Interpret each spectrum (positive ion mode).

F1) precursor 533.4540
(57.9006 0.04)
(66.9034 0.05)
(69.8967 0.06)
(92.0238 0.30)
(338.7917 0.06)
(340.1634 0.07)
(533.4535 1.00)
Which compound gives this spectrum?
Ion C32H62NaO4+, likely [M+Na]+ of C32H62O4; structure open. Class: Fatty Acyls. Another ion of the same compound would help confirm this. Estimated probability 0.92. Retention time: 39 s.

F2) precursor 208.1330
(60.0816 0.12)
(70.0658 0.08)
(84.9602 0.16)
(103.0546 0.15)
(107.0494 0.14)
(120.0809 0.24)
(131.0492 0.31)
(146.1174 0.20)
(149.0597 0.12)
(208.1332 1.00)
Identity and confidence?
Composition C12H18NO2+; not identified further. Estimated probability 0.99. Retention time: 100 s.
Peaks:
  m/z 60.0816 C3H10N+
  m/z 70.0658 C4H8N+
  m/z 103.0546 C8H7+
  m/z 107.0494 C7H7O+
  m/z 120.0809 C8H10N+ (loss of C4H8O2)
  m/z 131.0492 C9H7O+ (loss of C3H11NO)
  m/z 149.0597 C9H9O2+ (loss of C3H9N)
  m/z 208.1332 C12H18NO2+ (precursor)

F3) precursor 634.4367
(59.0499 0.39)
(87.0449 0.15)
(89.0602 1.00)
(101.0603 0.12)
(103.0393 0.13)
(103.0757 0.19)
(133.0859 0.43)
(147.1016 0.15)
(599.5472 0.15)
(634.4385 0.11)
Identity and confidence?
Ion C29H64NO13+, likely [M+NH4]+ of C29H60O13; structure open. Estimated probability 0.92. Retention time: 101 s.
Peaks:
  m/z 59.0499 C3H7O+
  m/z 87.0449 C4H7O2+
  m/z 89.0602 C4H9O2+
  m/z 101.0603 C5H9O2+
  m/z 103.0393 C4H7O3+
  m/z 103.0757 C5H11O2+
  m/z 133.0859 C6H13O3+
  m/z 147.1016 C7H15O3+
  m/z 634.4385 C29H64NO13+ (precursor)

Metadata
Organism or sample type: Homo sapiens
Mass spectrometer: Q-Exactive MS
Study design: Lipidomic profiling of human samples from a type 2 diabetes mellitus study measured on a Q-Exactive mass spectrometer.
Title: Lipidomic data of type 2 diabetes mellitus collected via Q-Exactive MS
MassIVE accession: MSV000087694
